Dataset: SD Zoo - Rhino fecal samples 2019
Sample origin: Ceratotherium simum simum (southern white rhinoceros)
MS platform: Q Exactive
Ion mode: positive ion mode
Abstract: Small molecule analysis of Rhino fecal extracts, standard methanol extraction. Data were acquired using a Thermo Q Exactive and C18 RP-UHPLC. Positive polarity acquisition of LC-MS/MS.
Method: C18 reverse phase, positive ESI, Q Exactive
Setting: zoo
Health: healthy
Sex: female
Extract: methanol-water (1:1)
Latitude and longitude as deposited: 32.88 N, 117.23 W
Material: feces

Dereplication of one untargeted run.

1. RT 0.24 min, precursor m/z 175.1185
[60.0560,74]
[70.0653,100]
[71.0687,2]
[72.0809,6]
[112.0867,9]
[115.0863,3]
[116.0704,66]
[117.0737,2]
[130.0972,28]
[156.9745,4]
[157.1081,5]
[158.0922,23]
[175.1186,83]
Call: Fragment formulas: 130.0972 C5H12N3O+, 116.0704 C5H10NO2+, 70.0653 C4H8N+. [M+H]+, C6H14N4O2, N=C(N)NCCCC(N)C(=O)O, Arginine [level 2]. Class: Carboxylic acids and derivatives.

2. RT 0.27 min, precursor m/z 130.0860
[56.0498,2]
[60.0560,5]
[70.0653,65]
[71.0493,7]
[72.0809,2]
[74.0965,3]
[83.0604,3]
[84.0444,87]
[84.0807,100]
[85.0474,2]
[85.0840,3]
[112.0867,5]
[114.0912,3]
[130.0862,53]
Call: Fragment formulas: 84.0807 C5H10N+, 84.0444 C4H6NO+, 71.0493 C4H7O+, 70.0653 C4H8N+. Ion formula C6H12NO2+; adduct and structure open. Estimated probability 1.00.

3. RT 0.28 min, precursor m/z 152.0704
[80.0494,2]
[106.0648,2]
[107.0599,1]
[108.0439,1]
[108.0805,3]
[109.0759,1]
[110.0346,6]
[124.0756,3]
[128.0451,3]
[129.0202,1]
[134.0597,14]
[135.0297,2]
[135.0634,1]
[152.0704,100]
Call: Ion formula C8H10NO2+; adduct and structure open. Estimated probability 1.00.
Chance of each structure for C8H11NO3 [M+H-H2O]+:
  0.30 pyridoxine, Cc1ncc(CO)c(CO)c1O
  0.70 not listed

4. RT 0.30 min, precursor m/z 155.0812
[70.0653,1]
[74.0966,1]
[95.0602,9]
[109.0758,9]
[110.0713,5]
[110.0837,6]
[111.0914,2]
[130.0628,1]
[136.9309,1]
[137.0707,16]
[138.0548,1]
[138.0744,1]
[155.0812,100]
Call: Main product ions: 137.0707 C7H9N2O+, 109.0758 C6H9N2+, 95.0602 C5H7N2+. Likely formula C7H10N2O2 ([M+H]+, ion C7H11N2O2+). Estimated probability 0.95.
Chance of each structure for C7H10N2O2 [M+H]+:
  0.13 3-(1-methylimidazol-4-yl)propanoic acid, Cn1cnc(CCC(=O)O)c1
  0.87 not listed

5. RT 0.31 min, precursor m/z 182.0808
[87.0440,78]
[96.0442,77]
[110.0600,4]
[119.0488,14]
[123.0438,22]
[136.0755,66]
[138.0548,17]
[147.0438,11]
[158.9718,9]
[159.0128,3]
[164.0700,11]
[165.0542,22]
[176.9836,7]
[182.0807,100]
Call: Peaks explained: 165.0542 C9H9O3+, 136.0755 C8H10NO+, 96.0442 C5H6NO+, 87.0440 C4H7O2+. Ion formula C9H12NO3+; adduct and structure open. Estimated probability 1.00.

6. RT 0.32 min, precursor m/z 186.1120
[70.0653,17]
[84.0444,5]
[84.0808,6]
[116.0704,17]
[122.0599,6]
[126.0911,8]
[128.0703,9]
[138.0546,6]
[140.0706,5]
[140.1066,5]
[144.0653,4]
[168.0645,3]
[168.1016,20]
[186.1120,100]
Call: Assigned ions: 168.1016 C9H14NO2+, 128.0703 C6H10NO2+, 116.0704 C5H10NO2+, 70.0653 C4H8N+. Ion formula C9H16NO3+; adduct and structure open. Estimated probability 1.00.

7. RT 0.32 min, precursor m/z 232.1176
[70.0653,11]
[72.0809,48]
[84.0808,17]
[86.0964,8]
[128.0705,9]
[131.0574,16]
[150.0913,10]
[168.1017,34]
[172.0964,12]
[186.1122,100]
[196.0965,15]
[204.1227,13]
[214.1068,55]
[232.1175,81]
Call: Fragment formulas: 214.1068 C10H16NO4+, 196.0965 C10H14NO3+, 186.1122 C9H16NO3+, 168.1017 C9H14NO2+, 84.0808 C5H10N+, 72.0809 C4H10N+. Ion formula C10H18NO5+; adduct and structure open. Estimated probability 0.99.
Chance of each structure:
  0.08 CC(C)C(NCC(=O)C(O)C(O)CO)C(=O)O as [M+H-H2O]+
  0.05 CC(C)C(C(=O)O)N1CC(O)CC1C(=O)O as [M+H]+
  0.87 not listed

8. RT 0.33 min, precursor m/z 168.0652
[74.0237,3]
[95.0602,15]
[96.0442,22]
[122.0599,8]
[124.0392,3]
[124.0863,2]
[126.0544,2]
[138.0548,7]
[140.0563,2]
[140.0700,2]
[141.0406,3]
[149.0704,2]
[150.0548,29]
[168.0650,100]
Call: Assigned ions: 150.0548 C8H8NO2+, 138.0548 C7H8NO2+, 122.0599 C7H8NO+, 96.0442 C5H6NO+. Ion formula C8H10NO3+; adduct and structure open. Estimated probability 0.98.

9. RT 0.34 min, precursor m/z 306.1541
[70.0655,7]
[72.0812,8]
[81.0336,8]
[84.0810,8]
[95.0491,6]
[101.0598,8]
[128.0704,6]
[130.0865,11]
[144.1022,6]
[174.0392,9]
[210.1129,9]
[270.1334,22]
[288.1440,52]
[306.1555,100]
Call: Fragments: 288.1440 C13H22NO6+, 270.1334 C13H20NO5+, 210.1129 C11H16NO3+, 174.0392 C6H8NO5+, 130.0865 C6H12NO2+, 72.0812 C4H10N+. Ion formula C13H24NO7+; adduct and structure open. Estimated probability 0.98.

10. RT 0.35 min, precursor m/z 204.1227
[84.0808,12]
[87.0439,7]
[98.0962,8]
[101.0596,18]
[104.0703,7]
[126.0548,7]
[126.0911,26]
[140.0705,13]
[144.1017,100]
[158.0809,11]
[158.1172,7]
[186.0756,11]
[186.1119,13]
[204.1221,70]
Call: Ion formula C9H18NO4+; adduct and structure open. Estimated probability 1.00.

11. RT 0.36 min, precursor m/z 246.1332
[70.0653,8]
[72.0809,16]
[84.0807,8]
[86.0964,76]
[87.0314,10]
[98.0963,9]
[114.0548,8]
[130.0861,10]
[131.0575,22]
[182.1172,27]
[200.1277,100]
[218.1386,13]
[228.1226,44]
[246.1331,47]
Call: Peaks explained: 228.1226 C11H18NO4+, 218.1386 C10H20NO4+, 200.1277 C10H18NO3+, 182.1172 C10H16NO2+, 86.0964 C5H12N+, 72.0809 C4H10N+. Ion formula C11H20NO5+; adduct and structure open. Class: Carboxylic acids and derivatives. Estimated probability 1.00.

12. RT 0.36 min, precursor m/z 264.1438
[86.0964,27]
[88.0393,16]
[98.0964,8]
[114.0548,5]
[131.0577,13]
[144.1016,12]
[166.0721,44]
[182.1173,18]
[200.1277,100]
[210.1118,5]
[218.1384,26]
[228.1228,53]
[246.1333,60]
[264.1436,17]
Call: Fragment formulas: 246.1333 C11H20NO5+, 228.1228 C11H18NO4+, 200.1277 C10H18NO3+. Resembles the [M+H]+ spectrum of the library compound (CC(C)CC(NC(C=O)C(O)C(O)C(O)CO)C(=O)O, m/z 294.1547); the precursor differs by -CH2O. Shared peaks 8, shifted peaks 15. Likely C11H21NO6, observed as [M+H]+. Treat the relationship as a lead only.

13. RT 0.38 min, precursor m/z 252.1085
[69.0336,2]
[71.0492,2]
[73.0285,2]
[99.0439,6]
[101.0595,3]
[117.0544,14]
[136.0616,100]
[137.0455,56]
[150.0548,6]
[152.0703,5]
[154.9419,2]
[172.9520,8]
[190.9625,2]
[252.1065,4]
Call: Formula C10H13N5O3, ion [M+H]+. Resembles Deoxyadenosine (Nc1ncnc2c1ncn2C1CC(O)C(CO)O1) but not peak for peak; possibly an isomer. The isomer cordycepin (Nc1ncnc2c1ncn2C1OC(CO)CC1O) fits about as well.

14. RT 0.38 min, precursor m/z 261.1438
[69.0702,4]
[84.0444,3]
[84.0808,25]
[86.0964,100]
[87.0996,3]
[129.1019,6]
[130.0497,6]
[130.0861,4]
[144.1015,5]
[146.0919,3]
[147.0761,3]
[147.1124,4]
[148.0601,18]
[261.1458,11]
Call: Assigned ions: 148.0601 C5H10NO4+, 144.1015 C7H14NO2+, 130.0497 C5H8NO3+, 129.1019 C6H13N2O+, 86.0964 C5H12N+, 84.0808 C5H10N+. Likely formula C11H20N2O5 ([M+H]+, ion C11H21N2O5+). Class: Carboxylic acids and derivatives. Estimated probability 0.99.
Chance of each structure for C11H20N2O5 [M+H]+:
  0.11 Leu-Glu, CC(C)CC(N)C(=O)NC(CCC(=O)O)C(=O)O
  0.05 Isoleucylglutamate, CCC(C)C(N)C(=O)NC(CCC(=O)O)C(=O)O
  0.84 not listed

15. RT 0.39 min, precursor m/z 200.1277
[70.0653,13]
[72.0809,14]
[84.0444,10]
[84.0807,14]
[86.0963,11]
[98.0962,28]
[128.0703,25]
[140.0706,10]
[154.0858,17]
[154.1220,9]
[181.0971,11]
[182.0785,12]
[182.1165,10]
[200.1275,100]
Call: Assigned ions: 128.0703 C6H10NO2+, 98.0962 C6H12N+. Ion formula C10H18NO3+; adduct and structure open. Estimated probability 0.99.

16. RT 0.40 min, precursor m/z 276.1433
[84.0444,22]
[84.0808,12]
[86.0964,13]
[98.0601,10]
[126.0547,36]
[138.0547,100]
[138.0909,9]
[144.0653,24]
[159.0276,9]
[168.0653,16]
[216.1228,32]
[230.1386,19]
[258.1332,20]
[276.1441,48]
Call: Fragments: 258.1332 C12H20NO5+, 216.1228 C10H18NO4+, 144.0653 C6H10NO3+, 138.0547 C7H8NO2+, 126.0547 C6H8NO2+, 84.0444 C4H6NO+. Ion formula C12H22NO6+; adduct and structure open. Estimated probability 1.00.
Chance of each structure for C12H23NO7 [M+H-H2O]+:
  0.25 CC(C)CC(NC(C=O)C(O)C(O)C(O)CO)C(=O)O
  0.06 CC(C)CC(NCC(=O)C(O)C(O)C(O)CO)C(=O)O
  0.69 not listed

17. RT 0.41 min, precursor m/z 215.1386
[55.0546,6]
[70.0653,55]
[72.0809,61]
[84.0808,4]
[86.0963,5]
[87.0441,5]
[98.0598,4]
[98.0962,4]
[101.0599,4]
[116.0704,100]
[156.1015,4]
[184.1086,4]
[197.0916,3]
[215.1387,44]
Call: Marker ions: 72.0809 valine immonium, 70.0653 pyrrolinium (proline/pyrrolidine immonium). Formula C10H18N2O3, ion [M+H]+. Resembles Valylproline (CC(C)C(N)C(=O)N1CCCC1C(=O)O) but not peak for peak; possibly an isomer. Class: Carboxylic acids and derivatives.

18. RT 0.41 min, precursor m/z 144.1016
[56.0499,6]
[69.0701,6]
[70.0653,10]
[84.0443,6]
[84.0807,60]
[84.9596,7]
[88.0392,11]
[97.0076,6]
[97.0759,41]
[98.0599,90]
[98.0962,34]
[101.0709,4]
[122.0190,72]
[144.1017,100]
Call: Fragments: 98.0962 C6H12N+, 98.0599 C5H8NO+, 84.0807 C5H10N+. Ion formula C7H14NO2+; adduct and structure open. Estimated probability 1.00.

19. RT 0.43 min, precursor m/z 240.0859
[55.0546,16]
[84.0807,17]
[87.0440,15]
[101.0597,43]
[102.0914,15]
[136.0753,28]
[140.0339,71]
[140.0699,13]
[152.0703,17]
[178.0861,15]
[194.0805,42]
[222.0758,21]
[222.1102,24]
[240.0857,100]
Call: Peaks explained: 194.0805 C10H12NO3+, 140.0339 C6H6NO3+, 136.0753 C8H10NO+, 101.0597 C5H9O2+. Likely formula C11H13NO5 ([M+H]+, ion C11H14NO5+). Estimated probability 0.79.

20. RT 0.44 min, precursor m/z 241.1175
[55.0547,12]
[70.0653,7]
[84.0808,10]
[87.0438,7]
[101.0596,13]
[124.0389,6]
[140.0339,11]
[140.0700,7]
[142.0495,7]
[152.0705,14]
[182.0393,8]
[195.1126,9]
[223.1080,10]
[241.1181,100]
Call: Fragment formulas: 152.0705 C8H10NO2+, 101.0596 C5H9O2+, 55.0547 C4H7+. Ion formula C11H17N2O4+; adduct and structure open. Estimated probability 0.91.

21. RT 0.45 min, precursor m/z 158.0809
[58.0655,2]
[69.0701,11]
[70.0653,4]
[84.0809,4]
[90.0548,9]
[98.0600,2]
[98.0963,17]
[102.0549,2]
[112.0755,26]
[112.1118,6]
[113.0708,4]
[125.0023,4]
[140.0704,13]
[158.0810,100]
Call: Peaks explained: 140.0704 C7H10NO2+, 112.0755 C6H10NO+. Likely formula C7H11NO3 ([M+H]+, ion C7H12NO3+). Estimated probability 0.80.

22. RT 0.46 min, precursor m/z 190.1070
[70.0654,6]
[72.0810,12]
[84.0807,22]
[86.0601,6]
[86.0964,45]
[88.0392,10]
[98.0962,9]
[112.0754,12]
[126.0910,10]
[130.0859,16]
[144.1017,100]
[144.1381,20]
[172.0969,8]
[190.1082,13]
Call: Peaks explained: 144.1017 C7H14NO2+, 130.0859 C6H12NO2+, 112.0754 C6H10NO+, 86.0964 C5H12N+, 84.0807 C5H10N+, 72.0810 C4H10N+. Ion formula C8H16NO4+; adduct and structure open. Class: Carboxylic acids and derivatives. Estimated probability 1.00.

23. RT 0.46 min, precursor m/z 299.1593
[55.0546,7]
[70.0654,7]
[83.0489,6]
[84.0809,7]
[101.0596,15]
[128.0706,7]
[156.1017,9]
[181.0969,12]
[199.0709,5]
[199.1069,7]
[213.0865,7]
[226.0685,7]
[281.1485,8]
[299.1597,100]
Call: Peaks explained: 181.0969 C9H13N2O2+, 156.1017 C8H14NO2+, 101.0596 C5H9O2+. Best ion formula, uncertain: C14H23N2O5+. Estimated probability 0.63.

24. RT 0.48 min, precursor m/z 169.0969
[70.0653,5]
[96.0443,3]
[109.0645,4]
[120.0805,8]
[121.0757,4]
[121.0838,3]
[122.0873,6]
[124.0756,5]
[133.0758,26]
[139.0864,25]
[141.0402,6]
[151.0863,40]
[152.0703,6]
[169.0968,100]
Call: Likely formula C8H12N2O2 ([M+H]+, ion C8H13N2O2+). Estimated probability 0.76.
Chance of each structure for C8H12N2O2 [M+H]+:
  0.23 2-[5-(2-hydroxyethyl)pyrazin-2-yl]ethanol, OCCc1cnc(CCO)cn1
  0.19 2-[3-(2-hydroxyethyl)pyrazin-2-yl]ethanol, OCCc1nccnc1CCO
  0.58 not listed

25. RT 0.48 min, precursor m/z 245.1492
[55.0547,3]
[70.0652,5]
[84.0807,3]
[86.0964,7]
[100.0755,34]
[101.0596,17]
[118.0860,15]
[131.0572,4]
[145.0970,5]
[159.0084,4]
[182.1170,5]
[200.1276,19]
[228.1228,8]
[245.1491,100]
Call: Main product ions: 228.1228 C11H18NO4+, 200.1276 C10H18NO3+, 118.0860 C5H12NO2+, 101.0596 C5H9O2+, 100.0755 C5H10NO+, 86.0964 C5H12N+. Ion formula C11H21N2O4+; adduct and structure open. Class: Carboxylic acids and derivatives. Estimated probability 1.00.

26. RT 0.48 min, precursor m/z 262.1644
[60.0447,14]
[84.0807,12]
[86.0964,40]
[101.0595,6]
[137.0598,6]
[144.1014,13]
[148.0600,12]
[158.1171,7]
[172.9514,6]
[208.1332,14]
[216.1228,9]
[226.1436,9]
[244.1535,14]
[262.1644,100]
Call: Main product ions: 244.1535 C12H22NO4+, 86.0964 C5H12N+. Likely formula C12H23NO5 ([M+H]+, ion C12H24NO5+). Estimated probability 0.91.

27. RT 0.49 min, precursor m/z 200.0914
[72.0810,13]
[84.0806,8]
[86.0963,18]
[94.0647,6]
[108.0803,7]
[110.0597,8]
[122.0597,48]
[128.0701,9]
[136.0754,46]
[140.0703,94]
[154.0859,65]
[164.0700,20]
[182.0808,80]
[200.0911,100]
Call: Ion formula C9H14NO4+; adduct and structure open. Estimated probability 1.00.

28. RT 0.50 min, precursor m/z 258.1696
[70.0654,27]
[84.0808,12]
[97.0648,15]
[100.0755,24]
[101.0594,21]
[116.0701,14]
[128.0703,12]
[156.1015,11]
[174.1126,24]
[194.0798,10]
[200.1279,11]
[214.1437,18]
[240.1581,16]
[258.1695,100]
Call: Fragments: 240.1581 C13H22NO3+, 214.1437 C11H20NO3+, 174.1126 C8H16NO3+, 101.0594 C5H9O2+, 100.0755 C5H10NO+, 70.0654 C4H8N+. Ion formula C13H24NO4+; adduct and structure open. Estimated probability 0.93.

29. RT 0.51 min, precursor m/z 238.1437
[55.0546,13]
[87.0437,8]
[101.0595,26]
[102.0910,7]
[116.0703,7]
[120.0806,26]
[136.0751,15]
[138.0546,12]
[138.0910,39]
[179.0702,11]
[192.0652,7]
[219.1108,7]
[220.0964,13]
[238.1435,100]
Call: Main product ions: 138.0910 C8H12NO+, 138.0546 C7H8NO2+, 136.0751 C8H10NO+, 120.0806 C8H10N+, 101.0595 C5H9O2+, 55.0546 C4H7+. Ion formula C13H20NO3+; adduct and structure open. Estimated probability 0.98.
Chance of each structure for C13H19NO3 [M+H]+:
  0.07 7-Angelylretronecine, CC=C(C)C(=O)OC1CCN2CC=C(CO)C12
  0.04 CC=C(C)C(=O)OCC1=CCC2CCC(O)N12
  0.89 not listed

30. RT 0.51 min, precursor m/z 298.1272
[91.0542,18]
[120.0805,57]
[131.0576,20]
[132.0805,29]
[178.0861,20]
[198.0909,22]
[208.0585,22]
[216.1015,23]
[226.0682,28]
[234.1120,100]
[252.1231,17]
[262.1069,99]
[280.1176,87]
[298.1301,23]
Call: Assigned ions: 280.1176 C14H18NO5+, 262.1069 C14H16NO4+, 234.1120 C13H16NO3+, 120.0805 C8H10N+. Likely formula C14H19NO6 ([M+H]+, ion C14H20NO6+). Class: Carboxylic acids and derivatives. Estimated probability 0.94.
Chance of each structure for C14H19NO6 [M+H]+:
  0.24 O=C(O)C(Cc1ccccc1)NCC1(O)OCC(O)C1O
  0.19 O=C(O)C(Cc1ccccc1)NCC(=O)C(O)C(O)CO
  0.57 not listed

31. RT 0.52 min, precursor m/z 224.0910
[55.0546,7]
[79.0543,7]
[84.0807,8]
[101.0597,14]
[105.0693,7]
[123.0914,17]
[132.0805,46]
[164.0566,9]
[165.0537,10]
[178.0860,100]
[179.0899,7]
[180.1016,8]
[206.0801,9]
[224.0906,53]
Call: Assigned ions: 178.0860 C10H12NO2+, 132.0805 C9H10N+, 101.0597 C5H9O2+. Likely formula C11H13NO4 ([M+H]+, ion C11H14NO4+). Class: Carboxylic acids and derivatives. Estimated probability 0.86.

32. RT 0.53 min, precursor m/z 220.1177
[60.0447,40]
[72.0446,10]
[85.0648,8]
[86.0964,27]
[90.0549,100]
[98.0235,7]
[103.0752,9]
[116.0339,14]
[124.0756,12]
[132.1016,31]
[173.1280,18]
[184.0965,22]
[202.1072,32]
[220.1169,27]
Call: Neutral losses: H2O (water) to 202.1072, H4O2 (two waters) to 184.0965. Tentative: pantothenic acid (C9H17NO5, [M+H]+), CC(C)(CO)C(O)C(=O)NCCC(=O)O, or a close isomer.

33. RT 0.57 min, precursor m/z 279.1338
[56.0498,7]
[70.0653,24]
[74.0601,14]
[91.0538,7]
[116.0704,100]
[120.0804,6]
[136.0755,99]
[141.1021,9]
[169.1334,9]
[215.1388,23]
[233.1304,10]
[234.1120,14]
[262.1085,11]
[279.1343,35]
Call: Fragment formulas: 234.1120 C13H16NO3+, 136.0755 C8H10NO+, 116.0704 C5H10NO2+, 70.0653 C4H8N+. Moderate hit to tyrosyl-proline, NC(Cc1ccc(O)cc1)C(=O)N1CCCC1C(=O)O; C14H18N2O4 as [M+H]+. The formula is firmer than the structure.
